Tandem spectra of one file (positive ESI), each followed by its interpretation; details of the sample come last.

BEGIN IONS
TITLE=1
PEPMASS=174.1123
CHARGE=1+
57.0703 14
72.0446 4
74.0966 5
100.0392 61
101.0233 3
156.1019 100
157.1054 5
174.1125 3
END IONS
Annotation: Likely formula C8H15NO3 ([M+H]+, ion C8H16NO3+). Estimated probability 0.99. Retention time: 1.4 min.
Assigned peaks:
  57.0703: C4H9+
  72.0446: C3H6NO+
  74.0966: C4H12N+
  100.0392: C4H6NO2+ (C4H10O lost)
  156.1019: C8H14NO2+ (H2O lost)
  174.1125: C8H16NO3+ (precursor)
Structure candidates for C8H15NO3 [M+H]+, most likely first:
  4-(butylamino)-4-oxobutanoic acid, CCCCNC(=O)CCC(=O)O 0.10
  something else 0.90

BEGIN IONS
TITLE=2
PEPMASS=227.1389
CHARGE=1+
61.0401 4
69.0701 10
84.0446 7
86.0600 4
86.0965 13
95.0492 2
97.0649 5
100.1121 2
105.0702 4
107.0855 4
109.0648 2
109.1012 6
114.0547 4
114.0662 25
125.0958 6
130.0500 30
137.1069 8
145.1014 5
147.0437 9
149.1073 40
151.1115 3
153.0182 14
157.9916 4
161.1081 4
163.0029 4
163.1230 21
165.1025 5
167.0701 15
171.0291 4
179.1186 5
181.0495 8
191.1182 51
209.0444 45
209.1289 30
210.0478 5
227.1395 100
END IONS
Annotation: Likely formula C11H18N2O3 ([M+H]+, ion C11H19N2O3+). Estimated probability 0.98. Retention time: 1.4 min.
Assigned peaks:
  69.0701: C5H9+
  84.0446: C4H6NO+
  86.0600: C4H8NO+
  86.0965: C5H12N+
  95.0492: C6H7O+
  97.0649: C6H9O+
  100.1121: C6H14N+
  105.0702: C8H9+
  107.0855: C8H11+
  109.0648: C7H9O+
  109.1012: C8H13+
  114.0547: C5H8NO2+
  125.0958: C8H13O+
  130.0500: C5H8NO3+ (C6H11N lost)
  137.1069: C8H13N2+ (C3H6O3 lost)
  149.1073: C9H13N2+ (C2H6O3 lost)
  161.1081: C10H13N2+ (CH6O3 lost)
  163.1230: C10H15N2+ (CH2O2 + H2O lost)
  165.1025: C9H13N2O+ (C2H6O2 lost)
  167.0701: C9H11O3+ (C2H8N2 lost)
  179.1186: C10H15N2O+ (CH4O2 lost)
  191.1182: C11H15N2O+ (2 H2O lost)
  209.1289: C11H17N2O2+ (H2O lost)
  227.1395: C11H19N2O3+ (precursor)

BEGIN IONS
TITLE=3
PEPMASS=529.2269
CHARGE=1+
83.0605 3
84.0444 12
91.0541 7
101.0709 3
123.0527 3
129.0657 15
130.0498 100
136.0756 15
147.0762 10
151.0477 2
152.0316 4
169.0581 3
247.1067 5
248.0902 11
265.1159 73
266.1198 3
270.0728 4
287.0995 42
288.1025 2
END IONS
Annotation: Composition C26H33N4O8+; not identified further. Estimated probability 1.00. Retention time: 1.5 min.
Assigned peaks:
  84.0444: C4H6NO+
  91.0541: C7H7+
  129.0657: C5H9N2O2+
  130.0498: C5H8NO3+
  136.0756: C8H10NO+
  147.0762: C5H11N2O3+
  247.1067: C13H15N2O3+
  287.0995: C10H15N4O6+

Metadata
Species: Homo sapiens
Acquired on: Q Exactive
Preparation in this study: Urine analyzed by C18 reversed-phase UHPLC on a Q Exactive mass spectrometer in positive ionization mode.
This injection: method: C18 RP-UHPLC positive mode, Q Exactive; clinical group: healthy; material: urine
Dataset: SEED Grants - - Urine
Accession: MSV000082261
